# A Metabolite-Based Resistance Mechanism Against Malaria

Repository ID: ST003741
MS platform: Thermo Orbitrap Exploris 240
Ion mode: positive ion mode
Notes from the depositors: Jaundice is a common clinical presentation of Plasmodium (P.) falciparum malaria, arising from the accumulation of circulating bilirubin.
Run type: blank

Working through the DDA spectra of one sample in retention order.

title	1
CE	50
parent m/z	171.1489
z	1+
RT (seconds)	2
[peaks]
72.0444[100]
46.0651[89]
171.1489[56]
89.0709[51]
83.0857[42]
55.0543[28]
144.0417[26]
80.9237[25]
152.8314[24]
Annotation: 3-Cyclohexyl-1,1-dimethylurea, CN(C)C(=O)NC1CCCCC1; C9H18N2O, [M+H]+. No standard was run. Confidence 0.91.
Candidates for C9H18N2O [M+H]+, with the chance of each: 3-Cyclohexyl-1,1-dimethylurea, CN(C)C(=O)NC1CCCCC1, p=0.91; something else, p=0.09
Annotated peaks: 46.0651 C2H8N+; 55.0543 C4H7+; 72.0444 C3H6NO+; 83.0857 C6H11+ (*C1CCCCC1); 89.0709 C3H9N2O+; 171.1489 C9H19N2O+ precursor

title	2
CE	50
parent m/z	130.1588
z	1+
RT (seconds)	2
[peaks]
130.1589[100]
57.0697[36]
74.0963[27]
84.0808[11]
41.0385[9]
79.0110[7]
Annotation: The ion is C8H20N+. Confidence 1.00.
Annotated peaks: 41.0385 C3H5+; 57.0697 C4H9+; 74.0963 C4H12N+; 130.1589 C8H20N+ precursor

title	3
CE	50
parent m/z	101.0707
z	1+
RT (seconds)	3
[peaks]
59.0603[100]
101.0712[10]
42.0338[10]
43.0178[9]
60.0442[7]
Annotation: Ion C4H9N2O+, likely [M+H]+ of C4H8N2O; structure open. Confidence 0.99.
Annotated peaks: 42.0338 C2H4N+; 43.0178 C2H3O+; 59.0603 C2H7N2+; 60.0442 C2H6NO+; 101.0712 C4H9N2O+ precursor

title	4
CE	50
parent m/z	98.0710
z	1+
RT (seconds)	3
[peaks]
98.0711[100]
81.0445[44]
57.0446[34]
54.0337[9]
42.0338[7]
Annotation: The ion is C4H8N3+. Confidence 1.00.
Annotated peaks: 42.0338 C2H4N+; 54.0337 C3H4N+; 57.0446 C2H5N2+; 81.0445 C4H5N2+; 98.0711 C4H8N3+ precursor

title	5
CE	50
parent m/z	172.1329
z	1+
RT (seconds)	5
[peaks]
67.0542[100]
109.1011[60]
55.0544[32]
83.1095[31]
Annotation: The ion is C9H18NO2+. Confidence 1.00.
Annotated peaks: 55.0544 C4H7+; 67.0542 C5H7+; 109.1011 C8H13+

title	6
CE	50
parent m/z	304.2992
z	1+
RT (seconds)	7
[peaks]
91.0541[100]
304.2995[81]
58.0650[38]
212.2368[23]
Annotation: [M]+ of C21H38N: Benzododecinium, CCCCCCCCCCCC[N+](C)(C)Cc1ccccc1, or an isomer much like it. Likely class: Benzene and substituted derivatives. Confidence 0.97.
Candidates for C21H38N [M]+, with the chance of each: Benzododecinium, CCCCCCCCCCCC[N+](C)(C)Cc1ccccc1, p=0.97; something else, p=0.03
Annotated peaks: 58.0650 C3H8N+; 91.0541 C7H7+; 212.2368 C14H30N+; 304.2995 C21H38N+ precursor

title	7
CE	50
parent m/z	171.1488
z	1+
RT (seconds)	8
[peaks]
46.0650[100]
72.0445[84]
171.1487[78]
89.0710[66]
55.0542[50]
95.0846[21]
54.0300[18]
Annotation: 3-Cyclohexyl-1,1-dimethylurea, CN(C)C(=O)NC1CCCCC1; C9H18N2O, [M+H]+. No standard was run. Confidence 0.91.
Candidates for C9H18N2O [M+H]+, with the chance of each: 3-Cyclohexyl-1,1-dimethylurea, CN(C)C(=O)NC1CCCCC1, p=0.91; something else, p=0.09
Annotated peaks: 46.0650 C2H8N+; 55.0542 C4H7+; 72.0445 C3H6NO+; 89.0710 C3H9N2O+; 95.0846 C7H11+; 171.1487 C9H19N2O+ precursor

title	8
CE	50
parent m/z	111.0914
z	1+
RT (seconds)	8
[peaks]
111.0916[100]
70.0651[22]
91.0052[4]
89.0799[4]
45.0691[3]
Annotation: The ion is C6H11N2+. Confidence 0.98.
Annotated peaks: 45.0691 C3H9+; 70.0651 C4H8N+; 111.0916 C6H11N2+ precursor

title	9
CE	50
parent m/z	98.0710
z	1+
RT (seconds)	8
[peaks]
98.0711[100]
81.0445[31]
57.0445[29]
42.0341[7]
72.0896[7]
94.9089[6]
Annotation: The ion is C4H8N3+. Confidence 1.00.
Annotated peaks: 42.0341 C2H4N+; 57.0445 C2H5N2+; 81.0445 C4H5N2+; 98.0711 C4H8N3+ precursor

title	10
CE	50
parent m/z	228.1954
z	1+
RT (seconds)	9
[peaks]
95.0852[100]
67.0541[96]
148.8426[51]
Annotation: The ion is C13H26NO2+. Confidence 0.99.
Annotated peaks: 67.0541 C5H7+; 95.0852 C7H11+

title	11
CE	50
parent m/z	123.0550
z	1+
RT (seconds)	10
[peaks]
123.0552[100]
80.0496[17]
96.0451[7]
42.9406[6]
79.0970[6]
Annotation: Ion C6H7N2O+, likely [M+H]+ of C6H6N2O; structure open. Confidence 0.98.
Candidates for C6H6N2O [M+H]+, with the chance of each: Nicotinamide, NC(=O)c1cccnc1, p=0.30; Isonicotinamide, NC(=O)c1ccncc1, p=0.26; something else, p=0.44
Annotated peaks: 80.0496 C5H6N+; 96.0451 C5H6NO+; 123.0552 C6H7N2O+ precursor

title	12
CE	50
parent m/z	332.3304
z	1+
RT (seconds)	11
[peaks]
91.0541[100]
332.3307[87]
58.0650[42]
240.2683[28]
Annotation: [M]+ of C23H42N: Benzyl-dimethyl-tetradecylammonium, CCCCCCCCCCCCCC[N+](C)(C)Cc1ccccc1, or an isomer much like it. Confidence 0.97.
Candidates for C23H42N [M]+, with the chance of each: Benzyl-dimethyl-tetradecylammonium, CCCCCCCCCCCCCC[N+](C)(C)Cc1ccccc1, p=0.97; something else, p=0.03
Annotated peaks: 58.0650 C3H8N+; 91.0541 C7H7+; 240.2683 C16H34N+; 332.3307 C23H42N+ precursor

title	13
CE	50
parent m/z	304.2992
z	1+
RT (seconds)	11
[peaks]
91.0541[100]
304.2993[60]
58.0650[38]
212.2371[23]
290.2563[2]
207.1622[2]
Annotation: The ion is C21H38N+. Confidence 1.00.
Annotated peaks: 58.0650 C3H8N+; 91.0541 C7H7+; 212.2371 C14H30N+; 304.2993 C21H38N+ precursor

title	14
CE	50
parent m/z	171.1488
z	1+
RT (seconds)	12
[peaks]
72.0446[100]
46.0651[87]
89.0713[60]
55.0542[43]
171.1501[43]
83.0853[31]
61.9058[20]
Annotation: 3-Cyclohexyl-1,1-dimethylurea, CN(C)C(=O)NC1CCCCC1; C9H18N2O, [M+H]+. No standard was run. Confidence 0.92.
Candidates for C9H18N2O [M+H]+, with the chance of each: 3-Cyclohexyl-1,1-dimethylurea, CN(C)C(=O)NC1CCCCC1, p=0.92; something else, p=0.08
Annotated peaks: 46.0651 C2H8N+; 55.0542 C4H7+; 72.0446 C3H6NO+; 83.0853 C6H11+ (*C1CCCCC1); 89.0713 C3H9N2O+; 171.1501 C9H19N2O+ precursor

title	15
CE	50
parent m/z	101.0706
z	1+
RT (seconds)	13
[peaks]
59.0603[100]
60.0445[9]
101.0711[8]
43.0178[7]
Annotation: Ion C4H9N2O+, likely [M+H]+ of C4H8N2O; structure open. Confidence 0.99.
Annotated peaks: 43.0178 C2H3O+; 59.0603 C2H7N2+; 60.0445 C2H6NO+; 101.0711 C4H9N2O+ precursor

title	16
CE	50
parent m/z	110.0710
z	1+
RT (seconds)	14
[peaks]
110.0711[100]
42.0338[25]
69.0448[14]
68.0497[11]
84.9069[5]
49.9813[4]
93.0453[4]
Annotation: The ion is C5H8N3+. Confidence 1.00.
Annotated peaks: 42.0338 C2H4N+; 68.0497 C4H6N+; 69.0448 C3H5N2+; 93.0453 C5H5N2+; 110.0711 C5H8N3+ precursor

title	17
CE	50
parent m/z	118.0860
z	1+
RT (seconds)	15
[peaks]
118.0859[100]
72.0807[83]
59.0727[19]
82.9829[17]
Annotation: The ion is C5H12NO2+. Likely class: Carboxylic acids and derivatives. Confidence 0.99.
Annotated peaks: 72.0807 C4H10N+; 118.0859 C5H12NO2+ precursor

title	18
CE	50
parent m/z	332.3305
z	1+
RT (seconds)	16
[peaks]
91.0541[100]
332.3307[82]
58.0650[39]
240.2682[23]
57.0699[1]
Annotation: [M]+ of C23H42N: Benzyl-dimethyl-tetradecylammonium, CCCCCCCCCCCCCC[N+](C)(C)Cc1ccccc1, or an isomer much like it. Confidence 0.97.
Candidates for C23H42N [M]+, with the chance of each: Benzyl-dimethyl-tetradecylammonium, CCCCCCCCCCCCCC[N+](C)(C)Cc1ccccc1, p=0.97; something else, p=0.03
Annotated peaks: 58.0650 C3H8N+; 91.0541 C7H7+; 240.2682 C16H34N+; 332.3307 C23H42N+ precursor

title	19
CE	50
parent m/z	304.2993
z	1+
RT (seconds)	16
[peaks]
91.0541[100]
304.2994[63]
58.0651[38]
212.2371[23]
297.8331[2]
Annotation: [M]+ of C21H38N: Benzododecinium, CCCCCCCCCCCC[N+](C)(C)Cc1ccccc1, or an isomer much like it. Confidence 0.97.
Candidates for C21H38N [M]+, with the chance of each: Benzododecinium, CCCCCCCCCCCC[N+](C)(C)Cc1ccccc1, p=0.97; something else, p=0.03
Annotated peaks: 58.0651 C3H8N+; 91.0541 C7H7+; 212.2371 C14H30N+; 304.2994 C21H38N+ precursor

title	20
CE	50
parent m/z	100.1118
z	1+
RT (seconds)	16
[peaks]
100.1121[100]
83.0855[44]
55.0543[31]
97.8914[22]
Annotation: The ion is C6H14N+. Confidence 1.00.
Annotated peaks: 55.0543 C4H7+; 83.0855 C6H11+; 100.1121 C6H14N+ precursor

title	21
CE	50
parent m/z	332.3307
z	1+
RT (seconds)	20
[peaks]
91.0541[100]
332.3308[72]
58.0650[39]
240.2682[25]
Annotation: [M]+ of C23H42N: Benzyl-dimethyl-tetradecylammonium, CCCCCCCCCCCCCC[N+](C)(C)Cc1ccccc1, or an isomer much like it. Confidence 0.97.
Candidates for C23H42N [M]+, with the chance of each: Benzyl-dimethyl-tetradecylammonium, CCCCCCCCCCCCCC[N+](C)(C)Cc1ccccc1, p=0.97; something else, p=0.03
Annotated peaks: 58.0650 C3H8N+; 91.0541 C7H7+; 240.2682 C16H34N+; 332.3308 C23H42N+ precursor

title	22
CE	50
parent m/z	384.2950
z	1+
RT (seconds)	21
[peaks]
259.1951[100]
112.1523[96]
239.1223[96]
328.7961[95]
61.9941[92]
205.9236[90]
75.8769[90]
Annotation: Not annotated.

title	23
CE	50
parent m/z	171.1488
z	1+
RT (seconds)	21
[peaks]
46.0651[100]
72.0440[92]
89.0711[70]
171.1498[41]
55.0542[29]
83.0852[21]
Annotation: 3-Cyclohexyl-1,1-dimethylurea, CN(C)C(=O)NC1CCCCC1; C9H18N2O, [M+H]+. No standard was run. Confidence 0.92.
Candidates for C9H18N2O [M+H]+, with the chance of each: 3-Cyclohexyl-1,1-dimethylurea, CN(C)C(=O)NC1CCCCC1, p=0.92; something else, p=0.08
Annotated peaks: 46.0651 C2H8N+; 55.0542 C4H7+; 72.0440 C3H6NO+; 83.0852 C6H11+ (*C1CCCCC1); 89.0711 C3H9N2O+; 171.1498 C9H19N2O+ precursor

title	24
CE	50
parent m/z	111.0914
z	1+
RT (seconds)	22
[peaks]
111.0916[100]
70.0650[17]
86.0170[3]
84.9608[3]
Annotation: The ion is C6H11N2+. Confidence 0.98.
Annotated peaks: 70.0650 C4H8N+; 111.0916 C6H11N2+ precursor

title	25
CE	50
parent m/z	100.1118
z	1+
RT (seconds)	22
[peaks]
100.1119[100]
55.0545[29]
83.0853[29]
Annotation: The ion is C6H14N+. Confidence 1.00.
Annotated peaks: 55.0545 C4H7+; 83.0853 C6H11+; 100.1119 C6H14N+ precursor

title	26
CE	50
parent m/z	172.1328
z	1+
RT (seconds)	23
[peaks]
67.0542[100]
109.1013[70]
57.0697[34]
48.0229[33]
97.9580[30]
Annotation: The ion is C9H18NO2+. Confidence 0.98.
Annotated peaks: 57.0697 C4H9+; 67.0542 C5H7+; 109.1013 C8H13+

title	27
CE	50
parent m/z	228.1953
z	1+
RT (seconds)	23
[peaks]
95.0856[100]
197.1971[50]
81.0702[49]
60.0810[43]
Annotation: The ion is C13H26NO2+. Confidence 1.00.
Candidates for C13H22O2 [M+NH4]+, with the chance of each: Neryl propionate, CCC(=O)OCC=C(C)CCC=C(C)C, p=0.25; something else, p=0.75
Annotated peaks: 60.0810 C3H10N+; 81.0702 C6H9+; 95.0856 C7H11+

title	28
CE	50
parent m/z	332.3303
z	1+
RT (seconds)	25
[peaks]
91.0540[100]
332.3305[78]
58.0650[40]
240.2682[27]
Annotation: [M]+ of C23H42N: Benzyl-dimethyl-tetradecylammonium, CCCCCCCCCCCCCC[N+](C)(C)Cc1ccccc1, or an isomer much like it. Likely class: Benzene and substituted derivatives. Confidence 0.97.
Candidates for C23H42N [M]+, with the chance of each: Benzyl-dimethyl-tetradecylammonium, CCCCCCCCCCCCCC[N+](C)(C)Cc1ccccc1, p=0.97; something else, p=0.03
Annotated peaks: 58.0650 C3H8N+; 91.0540 C7H7+; 240.2682 C16H34N+; 332.3305 C23H42N+ precursor

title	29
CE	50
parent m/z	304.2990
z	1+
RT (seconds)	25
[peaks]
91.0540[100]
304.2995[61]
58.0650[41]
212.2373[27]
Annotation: [M]+ of C21H38N: Benzododecinium, CCCCCCCCCCCC[N+](C)(C)Cc1ccccc1, or an isomer much like it. Likely class: Benzene and substituted derivatives. Confidence 0.97.
Candidates for C21H38N [M]+, with the chance of each: Benzododecinium, CCCCCCCCCCCC[N+](C)(C)Cc1ccccc1, p=0.97; something else, p=0.03
Annotated peaks: 58.0650 C3H8N+; 91.0540 C7H7+; 212.2373 C14H30N+; 304.2995 C21H38N+ precursor

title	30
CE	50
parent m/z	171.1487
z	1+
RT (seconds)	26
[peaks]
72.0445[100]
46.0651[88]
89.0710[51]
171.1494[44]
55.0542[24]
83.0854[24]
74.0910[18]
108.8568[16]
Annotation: 3-Cyclohexyl-1,1-dimethylurea, CN(C)C(=O)NC1CCCCC1; C9H18N2O, [M+H]+. No standard was run. Confidence 0.92.
Candidates for C9H18N2O [M+H]+, with the chance of each: 3-Cyclohexyl-1,1-dimethylurea, CN(C)C(=O)NC1CCCCC1, p=0.92; something else, p=0.08
Annotated peaks: 46.0651 C2H8N+; 55.0542 C4H7+; 72.0445 C3H6NO+; 83.0854 C6H11+ (*C1CCCCC1); 89.0710 C3H9N2O+; 171.1494 C9H19N2O+ precursor

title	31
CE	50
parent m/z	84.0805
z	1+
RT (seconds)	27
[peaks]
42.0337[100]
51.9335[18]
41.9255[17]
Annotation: The ion is C5H10N+. Possibly formed in the source. Confidence 0.91.
Annotated peaks: 42.0337 C2H4N+

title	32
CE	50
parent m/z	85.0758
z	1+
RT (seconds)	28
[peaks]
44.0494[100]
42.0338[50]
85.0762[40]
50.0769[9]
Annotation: The ion is C4H9N2+. Confidence 0.92.
Annotated peaks: 42.0338 C2H4N+; 44.0494 C2H6N+; 85.0762 C4H9N2+ precursor

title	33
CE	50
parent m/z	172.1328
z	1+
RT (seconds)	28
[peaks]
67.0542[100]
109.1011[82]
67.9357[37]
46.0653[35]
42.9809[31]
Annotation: The ion is C9H18NO2+. Confidence 0.98.
Candidates for C9H17NO2 [M+H]+, with the chance of each: 1-Amino-4-ethylcyclohexanecarboxylic acid, CCC1CCC(N)(C(=O)O)CC1, p=0.18; gabapentin, NCC1(CC(=O)O)CCCCC1, p=0.04; something else, p=0.78
Annotated peaks: 46.0653 C2H8N+; 67.0542 C5H7+; 109.1011 C8H13+
